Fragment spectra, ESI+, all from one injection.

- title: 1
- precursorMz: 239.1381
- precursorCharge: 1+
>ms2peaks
(148.1123,0.05) <C10H14N+ (loss of C2H5NO3)>
(164.1075,0.06) <C10H14NO+ (loss of C2H5NO2)>
(165.1384,0.12) <C10H17N2+ (loss of C2H2O3)>
(166.1223,0.07) <C10H16NO+ (loss of C2H3NO2)>
(176.1062,0.10) <C11H14NO+ (loss of CH5NO2)>
(193.1331,1.00) <C11H17N2O+ (loss of CH2O2)>
(194.1176,0.05) <C11H16NO2+ (loss of CH3NO)>
(212.1277,0.19) <C11H18NO3+ (loss of HCN)>
(221.1287,0.09) <C12H17N2O2+ (loss of H2O)>
(239.1386,0.26) <C12H19N2O3+ precursor>
-> Composition C12H19N2O3+; not identified further. tR 613 s. CE 35.
Ranked candidates for C12H18N2O3 [M+H]+: 0.04 O=C(O)C1C2CNCC(C2)C2CCCC(=O)N21 | 0.04 2-amino-6-(2-formyl-5-methylpyrrol-1-yl)hexanoic acid, Cc1ccc(C=O)n1CCCCC(N)C(=O)O (in silico) | 0.03 O=C(O)C1CC2(CN1)CC1(CCCC1)NC2=O | 0.89 something else

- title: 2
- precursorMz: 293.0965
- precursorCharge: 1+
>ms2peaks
(74.0605,0.02) <C3H8NO+>
(86.0604,0.05) <C4H8NO+>
(88.0396,0.06) <C3H6NO2+>
(102.0549,0.03) <C4H8NO2+>
(114.0550,0.10) <C5H8NO2+>
(132.0653,0.92) <C5H10NO3+>
(160.0600,1.00) <C6H10NO4+ (piece *CCN(CC(=O)O)CC(=O)O)>
-> [M+H]+ of EDTA (C10H16N2O8); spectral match. O=C(O)CN(CCN(CC(=O)O)CC(=O)O)CC(=O)O. tR 626 s. CE 35.

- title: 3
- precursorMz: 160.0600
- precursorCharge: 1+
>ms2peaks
(56.0503,0.06) <C3H6N+>
(56.0612,0.05)
(60.0451,0.08) <C2H6NO+>
(74.0605,0.09) <C3H8NO+ (loss of C3H2O3)>
(86.0604,0.30) <C4H8NO+ (loss of C2H2O3)>
(88.0399,0.12) <C3H6NO2+ (loss of C3H4O2)>
(102.0553,0.10) <C4H8NO2+ (loss of C2H2O2)>
(114.0550,0.35) <C5H8NO2+ (loss of CH2O2)>
(132.0653,1.00) <C5H10NO3+ (loss of CO)>
(160.0608,0.13) <C6H10NO4+ precursor>
-> Composition C6H10NO4+; not identified further. tR 627 s. CE 35.

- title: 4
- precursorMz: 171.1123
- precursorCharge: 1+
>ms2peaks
(72.0449,0.11) <C3H6NO+ (loss of C5H9NO)>
(83.0860,0.03) <C6H11+ (loss of C2H4N2O2)>
(89.0712,0.19) <C3H9N2O+ (loss of C5H6O)>
(114.0913,0.10) <C6H12NO+ (loss of C2H3NO)>
(125.1073,0.31) <C7H13N2+ (loss of CH2O2)>
(126.0911,0.11) <C7H12NO+ (loss of CH3NO)>
(142.0858,0.08) <C7H12NO2+ (loss of CH3N)>
(153.1020,0.03) <C8H13N2O+ (loss of H2O)>
(154.0859,0.08) <C8H12NO2+ (loss of NH3)>
(171.1124,1.00) <C8H15N2O2+ precursor>
-> Composition C8H15N2O2+; not identified further. tR 637 s. CE 35.
Ranked candidates for C8H14N2O2 [M+H]+: 0.10 1,5-diazecane-2,6-dione, O=C1CCCCNC(=O)CCN1 | 0.90 something else

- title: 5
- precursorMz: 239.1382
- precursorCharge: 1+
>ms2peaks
(56.0504,0.05) <C3H6N+>
(164.1073,0.04)
(165.1386,0.12) <C10H17N2+ (loss of C2H2O3)>
(166.1237,0.07)
(176.1063,0.14) <C11H14NO+ (loss of CH5NO2)>
(193.1331,1.00) <C11H17N2O+ (loss of CH2O2)>
(194.1174,0.06) <C11H16NO2+ (loss of CH3NO)>
(212.1277,0.23) <C11H18NO3+ (loss of HCN)>
(221.1302,0.10)
(239.1387,0.34) <C12H19N2O3+ precursor>
-> Composition C12H19N2O3+; not identified further. Likely class: Carboxylic acids and derivatives. tR 637 s. CE 35.
Ranked candidates for C12H18N2O3 [M+H]+: 0.04 O=C(O)C1C2CNCC(C2)C2CCCC(=O)N21 | 0.04 2-amino-6-(2-formyl-5-methylpyrrol-1-yl)hexanoic acid, Cc1ccc(C=O)n1CCCCC(N)C(=O)O (in silico) | 0.03 O=C(O)C1CC2(CN1)CC1(CCCC1)NC2=O | 0.89 something else

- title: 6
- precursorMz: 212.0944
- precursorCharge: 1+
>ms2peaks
(58.0660,0.01) <C3H8N+>
(72.0813,0.02) <C4H10N+>
(90.0916,0.07) <C4H12NO+>
(123.0110,0.05) <C3H7O3S+ (loss of C4H11NO)>
(168.0685,0.03) <C5H14NO3S+ (loss of C2H4O)>
(212.0945,1.00) <C7H18NO4S+ precursor>
-> Composition C7H18NO4S+; not identified further. tR 640 s. CE 35.

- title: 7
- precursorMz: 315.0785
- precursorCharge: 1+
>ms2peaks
(138.0525,0.02) <C5H9NNaO2+>
(154.0108,0.02) <C4H5NNaO4+>
(156.0262,0.02) <C4H7NNaO4+>
(182.0420,0.27) <C6H9NNaO4+>
(211.0691,0.01)
(212.0947,0.05)
(239.0628,0.03) <C8H12N2NaO5+ (loss of C2H4O3)>
(256.0663,0.01)
(257.0736,0.14) <C8H14N2NaO6+ (loss of C2H2O2)>
(315.0790,1.00) <C10H16N2NaO8+ precursor>
-> EDTA, C10H16N2O8, [M+Na]+, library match (level 2). SMILES O=C(O)CN(CCN(CC(=O)O)CC(=O)O)CC(=O)O. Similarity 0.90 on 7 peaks. tR 644 s. CE 35.

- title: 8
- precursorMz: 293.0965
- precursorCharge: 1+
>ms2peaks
(74.0604,0.02) <C3H8NO+>
(86.0604,0.05) <C4H8NO+>
(88.0396,0.06) <C3H6NO2+>
(102.0551,0.03) <C4H8NO2+>
(114.0550,0.11) <C5H8NO2+>
(132.0653,0.90) <C5H10NO3+>
(160.0600,1.00) <C6H10NO4+ (piece *CCN(CC(=O)O)CC(=O)O)>
-> Putatively EDTA (C10H16N2O8, [M+H]+): C(C(=O)O)N(CCN(CC(=O)O)CC(=O)O)CC(=O)O. tR 650 s. CE 35.

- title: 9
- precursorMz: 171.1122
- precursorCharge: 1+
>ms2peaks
(72.0449,0.11) <C3H6NO+ (loss of C5H9NO)>
(83.0858,0.05) <C6H11+ (loss of C2H4N2O2)>
(89.0713,0.16) <C3H9N2O+ (loss of C5H6O)>
(114.0914,0.11) <C6H12NO+ (loss of C2H3NO)>
(125.1071,0.25) <C7H13N2+ (loss of CH2O2)>
(126.0914,0.13) <C7H12NO+ (loss of CH3NO)>
(142.0860,0.11) <C7H12NO2+ (loss of CH3N)>
(153.1020,0.06) <C8H13N2O+ (loss of H2O)>
(154.0861,0.11) <C8H12NO2+ (loss of NH3)>
(171.1123,1.00) <C8H15N2O2+ precursor>
-> Composition C8H15N2O2+; not identified further. tR 660 s. CE 35.
Ranked candidates for C8H14N2O2 [M+H]+: 0.10 1,5-diazecane-2,6-dione, O=C1CCCCNC(=O)CCN1 | 0.90 something else

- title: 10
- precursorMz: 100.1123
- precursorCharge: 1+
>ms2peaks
(55.0549,0.16) <C4H7+ (loss of C2H7N)>
(71.9389,0.03)
(83.0859,1.00) <C6H11+ (loss of NH3)>
(94.0439,0.03)
(100.1122,0.33) <C6H14N+ precursor>
-> Composition C6H14N+; not identified further. tR 660 s. CE 35.

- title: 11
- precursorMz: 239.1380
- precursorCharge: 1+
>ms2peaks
(56.0501,0.03)
(164.1071,0.06) <C10H14NO+ (loss of C2H5NO2)>
(165.1388,0.13) <C10H17N2+ (loss of C2H2O3)>
(166.1228,0.09) <C10H16NO+ (loss of C2H3NO2)>
(176.1073,0.09) <C11H14NO+ (loss of CH5NO2)>
(193.1331,1.00) <C11H17N2O+ (loss of CH2O2)>
(212.1272,0.31) <C11H18NO3+ (loss of HCN)>
(221.1286,0.09) <C12H17N2O2+ (loss of H2O)>
(239.1380,0.31) <C12H19N2O3+ precursor>
-> Composition C12H19N2O3+; not identified further. tR 670 s. CE 35.
Ranked candidates for C12H18N2O3 [M+H]+: 0.04 O=C(O)C1C2CNCC(C2)C2CCCC(=O)N21 | 0.04 2-amino-6-(2-formyl-5-methylpyrrol-1-yl)hexanoic acid, Cc1ccc(C=O)n1CCCCC(N)C(=O)O (in silico) | 0.03 O=C(O)C1CC2(CN1)CC1(CCCC1)NC2=O | 0.89 something else

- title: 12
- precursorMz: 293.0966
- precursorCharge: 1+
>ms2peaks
(74.0608,0.03) <C3H8NO+>
(86.0605,0.04) <C4H8NO+>
(88.0397,0.08) <C3H6NO2+>
(104.0717,0.03)
(114.0548,0.11) <C5H8NO2+>
(132.0652,0.80) <C5H10NO3+>
(160.0600,1.00) <C6H10NO4+ (piece *CCN(CC(=O)O)CC(=O)O)>
(247.0931,0.03) <C9H15N2O6+ (loss of CH2O2)>
-> Neutral formula C10H16N2O8 ([M+H]+); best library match EDTA, SMILES O=C(O)CN(CCN(CC(=O)O)CC(=O)O)CC(=O)O. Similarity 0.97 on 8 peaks. tR 674 s. CE 35.

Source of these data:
Organism or sample type: Mus musculus
Instrument: Thermo Q Exactive Orbitrap
Health: normal pregnancy (euglycemic)
Time: embryonic day 18
Genotype: wild type dam
Material: maternal serum
Treatment: 13C-glucose infusion of dam for 3 hours
Data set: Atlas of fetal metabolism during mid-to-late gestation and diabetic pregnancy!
